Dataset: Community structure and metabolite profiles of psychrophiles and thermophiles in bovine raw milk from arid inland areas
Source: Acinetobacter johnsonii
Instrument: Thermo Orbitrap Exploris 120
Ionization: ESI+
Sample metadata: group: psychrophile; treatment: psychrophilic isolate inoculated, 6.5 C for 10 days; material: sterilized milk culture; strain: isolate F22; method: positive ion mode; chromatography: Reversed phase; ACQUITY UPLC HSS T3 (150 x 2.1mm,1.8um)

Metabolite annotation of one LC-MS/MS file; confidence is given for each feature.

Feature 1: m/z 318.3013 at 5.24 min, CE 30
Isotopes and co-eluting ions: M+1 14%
61.9555: 0.13 / 106.0756: 0.14 / 256.2643: 0.71 <C16H34NO+ (loss of C2H6O2)> / 318.3027: 1.00 <C18H40NO3+ precursor>
Which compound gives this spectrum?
Composition C18H40NO3+; not identified further.

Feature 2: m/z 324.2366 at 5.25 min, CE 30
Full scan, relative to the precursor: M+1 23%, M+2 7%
81.0703: 0.05 <C6H9+> / 86.9945: 0.03 / 105.0696: 0.04 / 123.1175: 0.06 <C9H15+> / 133.0653: 0.37 <C9H9O+> / 135.0809: 1.00 <C9H11O+> / 136.0842: 0.04 / 151.0757: 0.18 / 202.1083: 0.08 / 204.1562: 0.03 / 279.1793: 0.15 <C17H27OS+ (loss of C2H7N)>
Annotation?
Ion C19H34NOS+; neutral C19H33NOS, RDBE 4; structure open.

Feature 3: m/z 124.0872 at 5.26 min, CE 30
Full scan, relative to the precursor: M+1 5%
42.0340: 0.35 <C2H4N+ (loss of C4H6N2)> / 59.0493: 0.01 / 83.0606: 0.03 <C4H7N2+ (loss of C2H3N)> / 124.0873: 1.00 <C6H10N3+ precursor>
Best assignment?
C6H10N3+; most likely C6H9N3 as [M+H]+. No structure assigned.
Chance of each structure for C6H9N3 [M+H]+: 2,4,6-trimethyl-1,3,5-triazine, Cc1nc(C)nc(C)n1 43%; 3,3'-Iminobispropanenitrile, N#CCCNCCC#N 10%; 2,5-dimethylpyrimidin-4-amine, Cc1ncc(C)c(N)n1 3%; other 44%

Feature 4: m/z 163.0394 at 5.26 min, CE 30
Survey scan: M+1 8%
95.0495: 0.02 / 105.0338: 0.07 <C7H5O+ (loss of C2H2O2)> / 113.9636: 0.05 / 133.0287: 0.12 <C8H5O2+ (loss of CH2O)> / 135.0446: 0.13 <C8H7O2+ (loss of CO)> / 145.0655: 0.03 / 163.0396: 1.00 <C9H7O3+ precursor>
What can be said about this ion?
Composition C9H7O3+; not identified further.

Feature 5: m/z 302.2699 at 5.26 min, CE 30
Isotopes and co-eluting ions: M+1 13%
57.0701: 0.06 <C4H9+> / 73.0287: 0.13 <C3H5O2+> / 88.0756: 0.06 <C4H10NO+> / 102.0920: 0.13 <C5H12NO+> / 105.9650: 0.04 / 230.2491: 0.17 <C14H32NO+ (loss of C3H4O2)> / 256.2644: 0.31 <C16H34NO+ (loss of CH2O2)> / 257.2690: 0.08 / 302.2696: 1.00 <C17H36NO3+ precursor>
What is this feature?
C17H36NO3+; most likely C17H35NO3 as [M+H]+. No structure assigned.

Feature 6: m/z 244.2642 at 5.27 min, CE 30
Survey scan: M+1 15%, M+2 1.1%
57.0701: 0.22 <C4H9+> / 62.0603: 0.42 <C2H8NO+> / 71.0858: 0.15 <C5H11+> / 85.1014: 0.09 <C6H13+> / 226.2549: 0.01 / 244.2643: 1.00 <C15H34NO+ precursor>
What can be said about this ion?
C15H34NO+; most likely C15H33NO as [M+H]+. No structure assigned.

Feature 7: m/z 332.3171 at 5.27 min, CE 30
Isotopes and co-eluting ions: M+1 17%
57.0702: 0.05 <C4H9+> / 59.9002: 0.01 / 70.0655: 0.02 <C4H8N+> / 71.0860: 0.03 <C5H11+> / 85.1018: 0.02 <C6H13+> / 88.0760: 0.22 <C4H10NO+> / 114.0727: 0.04 / 132.1032: 0.03 <C6H14NO2+> / 150.1126: 0.11 <C6H16NO3+> / 270.2803: 0.30 <C17H36NO+ (loss of C2H6O2)> / 271.2831: 0.03 / 292.8503: 0.01 / 314.3069: 0.02 <C19H40NO2+ (loss of H2O)> / 332.3177: 1.00 <C19H42NO3+ precursor>
Best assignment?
C19H42NO3+; most likely C19H41NO3 as [M+H]+. No structure assigned.
Chance of each structure for C19H41NO3 [M+H]+: CCCCCCCCCCCCCN(CCO)CCOCCO (in silico) 18%; other 82%

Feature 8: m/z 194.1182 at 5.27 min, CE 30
58.0654: 0.23 <C3H8N+> / 61.0859: 0.06 / 66.9246: 0.06 / 67.0293: 0.09 / 71.9761: 0.06 / 95.0865: 0.06 <C7H11+ (loss of C4H5NO2)> / 135.0445: 0.71 <C8H7O2+ (loss of C3H9N)> / 153.0777: 0.62 / 194.1179: 1.00 <C11H16NO2+ precursor>
Which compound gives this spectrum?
C11H16NO2+; most likely C11H15NO2 as [M+H]+. No structure assigned.
Chance of each structure for C11H15NO2 [M+H]+: 1,3-Benzodioxolylbutanamine, CCC(N)Cc1ccc2c(c1)OCO2 7%; CNC(C)Cc1cccc(C(=O)O)c1 (in silico) 3%; other 90%

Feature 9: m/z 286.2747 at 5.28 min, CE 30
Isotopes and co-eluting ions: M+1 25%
57.0701: 0.39 <C4H9+> / 68.9445: 0.08 / 71.0857: 0.22 <C5H11+> / 85.1011: 0.14 <C6H13+> / 86.0605: 0.36 <C4H8NO+> / 88.0760: 0.23 <C4H10NO+> / 100.0760: 0.15 <C5H10NO+> / 104.0707: 0.11 <C4H10NO2+> / 106.0864: 0.46 <C4H12NO2+> / 219.7455: 0.09 / 226.0182: 0.09 / 268.2646: 1.00 <C17H34NO+ (loss of H2O)> / 269.2659: 0.12 / 286.2751: 0.72 <C17H36NO2+ precursor>
Annotation?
Composition C17H36NO2+; not identified further.

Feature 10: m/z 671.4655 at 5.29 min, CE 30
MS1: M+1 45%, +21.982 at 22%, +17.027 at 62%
71.0859: 0.30 <C5H11+> / 81.0701: 0.63 <C6H9+> / 83.0859: 0.35 <C6H11+> / 93.0702: 0.36 <C7H9+> / 95.0858: 0.72 <C7H11+> / 107.0862: 0.28 <C8H11+> / 109.1012: 0.46 <C8H13+> / 121.1016: 0.41 <C9H13+> / 135.1178: 0.40 <C10H15+> / 149.1332: 0.32 <C11H17+> / 155.0110: 0.35 <C3H8O5P+> / 261.2220: 1.00 <C18H29O+> / 313.2738: 0.49 <C19H37O3+> / 573.4908: 0.53 <C37H65O4+ (loss of H3PO4)>
Annotation?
C37H68O8P+; most likely C37H67O8P as [M+H]+. No structure assigned. Class: Glycerophospholipids.

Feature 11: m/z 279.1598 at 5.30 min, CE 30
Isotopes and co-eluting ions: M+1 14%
89.0484: 0.10 / 105.0705: 0.12 <C8H9+> / 133.0649: 0.58 <C9H9O+> / 135.0811: 0.39 <C9H11O+> / 149.0239: 1.00 <C8H5O3+> / 151.0761: 0.16 <C9H11O2+>
Annotation?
C16H23O4+; most likely C16H22O4 as [M+H]+. No structure assigned. Class: Benzene and substituted derivatives.

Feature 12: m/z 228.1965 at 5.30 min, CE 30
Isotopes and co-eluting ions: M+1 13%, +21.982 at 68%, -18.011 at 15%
55.0544: 0.18 <C4H7+> / 67.0545: 0.28 <C5H7+> / 69.0701: 0.18 <C5H9+> / 81.0701: 0.38 <C6H9+> / 83.0858: 0.42 <C6H11+> / 93.0701: 0.10 <C7H9+> / 95.0858: 1.00 <C7H11+> / 97.1015: 0.24 <C7H13+> / 109.1016: 0.57 <C8H13+> / 119.0858: 0.12 <C9H11+> / 123.1171: 0.10 <C9H15+> / 133.1015: 0.15 <C10H13+ (loss of C3H13NO2)> / 175.1487: 0.29 <C13H19+ (loss of 2 H2O + NH3)> / 193.1597: 0.08 <C13H21O+ (loss of H2O + NH3)>
Annotation?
Composition C13H26NO2+; not identified further. Class: Fatty Acyls.

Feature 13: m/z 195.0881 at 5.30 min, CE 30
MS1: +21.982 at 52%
45.0338: 0.14 <C2H5O+> / 51.0564: 0.05 / 51.9503: 0.07 / 58.0654: 0.17 <C3H8N+> / 67.0294: 0.13 <C3H3N2+> / 89.0602: 0.10 / 92.9669: 0.07 / 108.0722: 0.06 / 126.9725: 0.09 / 135.0446: 0.42 / 153.0775: 1.00 <C6H9N4O+ (loss of C2H2O)>
Best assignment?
Composition C8H11N4O2+; not identified further.

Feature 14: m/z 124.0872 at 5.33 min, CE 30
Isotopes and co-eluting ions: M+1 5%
42.0340: 0.36 <C2H4N+ (loss of C4H6N2)> / 59.0493: 0.02 / 83.0606: 0.03 <C4H7N2+ (loss of C2H3N)> / 124.0872: 1.00 <C6H10N3+ precursor>
What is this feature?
Composition C6H10N3+; not identified further.

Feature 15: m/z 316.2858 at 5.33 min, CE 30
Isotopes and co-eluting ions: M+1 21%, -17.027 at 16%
60.0446: 0.28 <C2H6NO+> / 73.0288: 0.11 <C3H5O2+> / 87.0444: 0.68 <C4H7O2+> / 88.0757: 0.17 <C4H10NO+> / 102.0918: 0.16 <C5H12NO+> / 134.0821: 0.07 <C5H12NO3+> / 157.8472: 0.07 / 246.7954: 0.07 / 256.2643: 0.75 <C16H34NO+ (loss of C2H4O2)> / 316.2851: 1.00 <C18H38NO3+ precursor>
What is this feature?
C18H38NO3+; most likely C18H37NO3 as [M+H]+. No structure assigned.
Chance of each structure for C18H37NO3 [M+H]+: 2-[dodecyl(2-hydroxyethyl)amino]ethyl acetate, CCCCCCCCCCCCN(CCO)CCOC(C)=O 22%; other 78%

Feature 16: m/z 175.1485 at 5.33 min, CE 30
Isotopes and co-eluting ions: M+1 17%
79.0294: 0.06 / 79.0546: 0.07 <C6H7+ (loss of C7H12)> / 81.0701: 0.18 <C6H9+ (loss of C7H10)> / 91.0547: 0.16 <C7H7+ (loss of C6H12)> / 93.0701: 0.26 <C7H9+ (loss of C6H10)> / 95.0860: 0.18 <C7H11+ (loss of C6H8)> / 105.0703: 0.25 <C8H9+ (loss of C5H10)> / 107.0857: 0.10 <C8H11+ (loss of C5H8)> / 109.1014: 0.08 <C8H13+ (loss of C5H6)> / 119.0856: 0.46 <C9H11+ (loss of C4H8)> / 133.1016: 0.52 <C10H13+ (loss of C3H6)> / 133.9277: 0.07 / 147.1173: 0.28 <C11H15+ (loss of C2H4)> / 175.1487: 1.00 <C13H19+ precursor>
Identity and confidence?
Composition C13H19+; not identified further. May be an in-source fragment.

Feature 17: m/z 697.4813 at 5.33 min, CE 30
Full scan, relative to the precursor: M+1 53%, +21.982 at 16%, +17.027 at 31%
81.0703: 0.65 <C6H9+> / 95.0857: 0.66 <C7H11+> / 109.1011: 0.57 <C8H13+> / 121.1012: 0.45 <C9H13+> / 337.2739: 0.29 <C21H37O3+> / 543.4828: 0.35 / 599.5052: 1.00 <C39H67O4+ (loss of H3PO4)>
What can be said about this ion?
C39H70O8P+; most likely C39H69O8P as [M+H]+. No structure assigned. Class: Glycerophospholipids.

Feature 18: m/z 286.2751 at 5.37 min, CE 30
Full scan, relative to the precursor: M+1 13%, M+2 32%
57.0701: 0.07 <C4H9+> / 66.9421: 0.03 / 71.0858: 0.07 <C5H11+> / 85.1016: 0.03 / 86.0603: 0.25 <C4H8NO+> / 88.0762: 0.05 <C4H10NO+> / 100.0760: 0.09 <C5H10NO+> / 104.0708: 0.05 <C4H10NO2+> / 268.2338: 0.02 / 268.2642: 1.00 <C17H34NO+ (loss of H2O)> / 269.2687: 0.12 / 286.2752: 0.36 <C17H36NO2+ precursor>
Identity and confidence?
C17H36NO2+; most likely C17H35NO2 as [M+H]+. No structure assigned.

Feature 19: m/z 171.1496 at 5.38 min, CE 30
46.0653: 1.00 <C2H8N+> / 72.0446: 0.63 <C3H6NO+ (loss of C6H13N)> / 83.0855: 0.22 <C6H11+ (*C1CCCCC1)> / 89.0713: 0.83 <C3H9N2O+ (loss of C6H10)> / 148.9771: 0.17 / 171.1499: 0.80 <C9H19N2O+ precursor>
What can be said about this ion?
Best structure, with high confidence: 3-Cyclohexyl-1,1-dimethylurea, CN(C)C(=O)NC1CCCCC1 (C9H18N2O, [M+H]+).
Chance of each structure for C9H18N2O [M+H]+: 3-Cyclohexyl-1,1-dimethylurea, CN(C)C(=O)NC1CCCCC1 91%; other 9%

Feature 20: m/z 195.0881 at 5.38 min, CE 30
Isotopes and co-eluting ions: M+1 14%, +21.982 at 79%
45.0337: 0.14 <C2H5O+> / 58.0654: 0.15 <C3H8N+> / 67.0294: 0.09 <C3H3N2+> / 89.0601: 0.08 / 92.9670: 0.09 / 126.9728: 0.08 / 131.9525: 0.06 / 134.1053: 0.07 / 135.0443: 0.35 / 136.0477: 0.11 / 153.0777: 1.00 <C6H9N4O+ (loss of C2H2O)> / 176.1526: 0.21
Best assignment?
Composition C8H11N4O2+; not identified further.

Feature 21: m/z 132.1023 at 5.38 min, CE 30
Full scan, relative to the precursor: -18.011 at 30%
42.0340: 0.13 <C2H4N+ (loss of C4H10O2)> / 78.9995: 0.07 / 86.0966: 1.00 <C5H12N+ (loss of CH2O2)> / 87.1000: 0.05 / 88.0044: 0.39 / 89.0022: 0.17 / 91.0295: 0.03 / 97.0096: 0.10 / 98.0077: 0.06 / 100.0140: 0.06 / 111.0206: 0.29 / 112.0179: 0.11 / 115.9647: 0.06 / 132.1022: 0.04 <C6H14NO2+ precursor>
What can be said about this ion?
C6H14NO2+; most likely C6H13NO2 as [M+H]+. No structure assigned. Class: Carboxylic acids and derivatives.
Chance of each structure for C6H13NO2 [M+H]+: Leucine, CC(C)CC(N)C(=O)O 13%; Isoleucine, CCC(C)C(N)C(=O)O 6%; Norleucine, CCCCC(N)C(=O)O 4%; other 77%

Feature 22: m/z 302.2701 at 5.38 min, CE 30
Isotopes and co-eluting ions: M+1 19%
57.0701: 0.22 <C4H9+> / 71.0861: 0.13 <C5H11+> / 74.0603: 0.26 <C3H8NO+> / 85.1015: 0.12 <C6H13+> / 88.0759: 0.13 <C4H10NO+> / 102.0554: 0.29 <C4H8NO2+> / 116.0711: 0.37 <C5H10NO2+> / 120.0660: 0.34 <C4H10NO3+> / 212.2387: 0.37 <C14H30N+ (loss of C3H6O3)> / 256.2653: 0.16 / 302.2705: 1.00 <C17H36NO3+ precursor>
Identity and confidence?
C17H36NO3+; most likely C17H35NO3 as [M+H]+. No structure assigned.

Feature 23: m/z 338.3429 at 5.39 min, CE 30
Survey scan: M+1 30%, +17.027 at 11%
57.0702: 0.66 <C4H9+> / 69.0702: 0.62 <C5H9+> / 71.0856: 0.37 <C5H11+> / 72.0811: 0.61 <C4H10N+> / 81.0700: 0.52 <C6H9+> / 83.0857: 1.00 <C6H11+> / 85.1013: 0.30 <C6H13+> / 95.0860: 0.51 <C7H11+> / 97.1016: 0.44 <C7H13+> / 111.1168: 0.36 <C8H15+> / 114.0916: 0.29 <C6H12NO+> / 321.3172: 0.23 <C22H41O+ (loss of NH3)> / 322.3480: 0.81 / 338.3437: 0.34 <C22H44NO+ precursor>
Annotation?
Composition C22H44NO+; not identified further.

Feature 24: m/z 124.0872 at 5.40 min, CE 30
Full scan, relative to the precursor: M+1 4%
42.0340: 0.38 <C2H4N+ (loss of C4H6N2)> / 59.0493: 0.02 / 81.0703: 0.01 / 83.0606: 0.03 <C4H7N2+ (loss of C2H3N)> / 124.0872: 1.00 <C6H10N3+ precursor>
What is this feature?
C6H10N3+; most likely C6H9N3 as [M+H]+. No structure assigned.
Chance of each structure for C6H9N3 [M+H]+: 2,4,6-trimethyl-1,3,5-triazine, Cc1nc(C)nc(C)n1 43%; 3,3'-Iminobispropanenitrile, N#CCCNCCC#N 10%; 2,5-dimethylpyrimidin-4-amine, Cc1ncc(C)c(N)n1 3%; other 44%

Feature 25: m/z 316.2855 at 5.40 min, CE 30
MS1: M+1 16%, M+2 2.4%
57.0701: 0.13 <C4H9+> / 60.0445: 0.46 <C2H6NO+> / 71.0858: 0.13 <C5H11+> / 73.0288: 0.16 <C3H5O2+> / 81.0703: 0.06 <C6H9+> / 85.1015: 0.08 <C6H13+> / 88.0760: 0.28 <C4H10NO+> / 134.0816: 0.23 <C5H12NO3+> / 180.9255: 0.06 / 202.1071: 0.06 / 244.2660: 0.07 / 256.2644: 0.10 <C16H34NO+ (loss of C2H4O2)> / 270.2804: 0.11 <C17H36NO+ (loss of CH2O2)> / 316.2852: 1.00 <C18H38NO3+ precursor>
What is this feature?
Composition C18H38NO3+; not identified further.
Chance of each structure for C18H37NO3 [M+H]+: CCCCCCCCCCCCCCCNC(CO)C(=O)O 10%; other 90%

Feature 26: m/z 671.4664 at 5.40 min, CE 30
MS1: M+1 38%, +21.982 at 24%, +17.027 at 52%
71.0858: 0.33 <C5H11+> / 81.0700: 0.57 <C6H9+> / 83.0856: 0.32 <C6H11+> / 85.1014: 0.30 <C6H13+> / 95.0858: 0.76 <C7H11+> / 107.0859: 0.25 <C8H11+> / 109.1016: 0.46 <C8H13+> / 121.1017: 0.36 <C9H13+> / 123.1171: 0.30 <C9H15+> / 135.1172: 0.40 <C10H15+> / 261.2219: 1.00 <C18H29O+> / 313.2746: 0.50 <C19H37O3+> / 317.2479: 0.32 <C21H33O2+> / 573.4918: 0.57
Identity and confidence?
C37H68O8P+; most likely C37H67O8P as [M+H]+. No structure assigned. Class: Glycerophospholipids.

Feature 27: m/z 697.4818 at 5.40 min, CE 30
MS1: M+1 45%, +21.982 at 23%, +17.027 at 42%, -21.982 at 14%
79.0921: 0.18 / 81.0701: 0.63 <C6H9+> / 81.9407: 0.18 / 83.0860: 0.24 <C6H11+> / 93.0704: 0.21 <C7H9+> / 95.0858: 0.74 <C7H11+> / 109.1020: 0.42 <C8H13+> / 121.1015: 0.31 <C9H13+> / 180.1587: 0.22 / 263.2385: 0.33 <C18H31O+> / 317.2473: 0.25 / 337.2733: 0.36 / 525.4675: 0.35 <C36H61O2+> / 599.5042: 1.00 <C39H67O4+ (loss of H3PO4)>
Identity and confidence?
C39H70O8P+; most likely C39H69O8P as [M+H]+. No structure assigned. Class: Glycerophospholipids.

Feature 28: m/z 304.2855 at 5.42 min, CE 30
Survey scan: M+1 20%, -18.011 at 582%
56.0497: 0.06 <C3H6N+> / 57.0702: 0.06 <C4H9+> / 58.0653: 0.07 <C3H8N+> / 71.0857: 0.04 <C5H11+> / 74.0602: 0.12 <C3H8NO+> / 85.1013: 0.02 / 86.0602: 0.02 / 88.0761: 0.03 <C4H10NO+> / 118.0866: 0.04 <C5H12NO2+> / 122.0814: 0.15 <C4H12NO3+> / 256.2643: 0.49 <C16H34NO+ (loss of CH4O2)> / 257.2672: 0.06 / 286.2743: 0.03 <C17H36NO2+ (loss of H2O)> / 304.2856: 1.00 <C17H38NO3+ precursor>
Annotation?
Composition C17H38NO3+; not identified further. Class: Organonitrogen compounds.

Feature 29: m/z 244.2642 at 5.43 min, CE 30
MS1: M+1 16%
50.0056: 0.02 / 57.0699: 0.07 <C4H9+> / 60.9236: 0.02 / 62.0603: 0.15 <C2H8NO+> / 71.0857: 0.06 <C5H11+> / 85.1014: 0.04 <C6H13+> / 226.2529: 0.06 <C15H32N+ (loss of H2O)> / 244.2643: 1.00 <C15H34NO+ precursor>
Best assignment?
Composition C15H34NO+; not identified further.

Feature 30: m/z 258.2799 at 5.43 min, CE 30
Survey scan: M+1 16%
58.0652: 0.03 <C3H8N+> / 71.0855: 0.02 <C5H11+> / 76.0756: 0.03 <C3H10NO+> / 91.0545: 0.03 / 132.9352: 0.01 / 258.2800: 1.00 <C16H36NO+ precursor>
Best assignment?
Composition C16H36NO+; not identified further.

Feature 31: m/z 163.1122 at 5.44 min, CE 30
41.0492: 0.05 / 102.9810: 0.05 / 107.0495: 1.00 <C7H7O+ (loss of C4H8)> / 108.0532: 0.07 / 113.9639: 0.27 / 133.0285: 0.19 / 135.0445: 0.22 / 135.0806: 0.54 <C9H11O+ (loss of C2H4)> / 163.1126: 0.26 <C11H15O+ precursor>
Annotation?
Composition C11H15O+; not identified further.

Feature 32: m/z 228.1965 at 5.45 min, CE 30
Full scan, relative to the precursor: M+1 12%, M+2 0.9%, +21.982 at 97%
55.0543: 0.20 <C4H7+> / 67.0544: 0.27 <C5H7+> / 69.0700: 0.23 <C5H9+> / 81.0701: 0.43 <C6H9+> / 83.0857: 0.46 <C6H11+> / 93.0700: 0.11 <C7H9+> / 95.0858: 1.00 <C7H11+> / 97.1014: 0.27 <C7H13+> / 109.1014: 0.62 <C8H13+> / 119.0858: 0.11 <C9H11+> / 123.1173: 0.11 <C9H15+> / 133.1015: 0.15 <C10H13+ (loss of C3H13NO2)> / 151.1483: 0.09 <C11H19+ (loss of C2H7NO2)> / 175.1486: 0.28 <C13H19+ (loss of 2 H2O + NH3)>
Identity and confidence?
Composition C13H26NO2+; not identified further. Class: Fatty Acyls.

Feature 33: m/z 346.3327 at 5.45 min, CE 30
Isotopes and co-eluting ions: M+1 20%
95.0706: 0.04 / 132.1022: 0.09 <C6H14NO2+> / 150.1132: 0.15 <C6H16NO3+> / 346.3327: 1.00 <C20H44NO3+ precursor>
Which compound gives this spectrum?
Composition C20H44NO3+; not identified further.
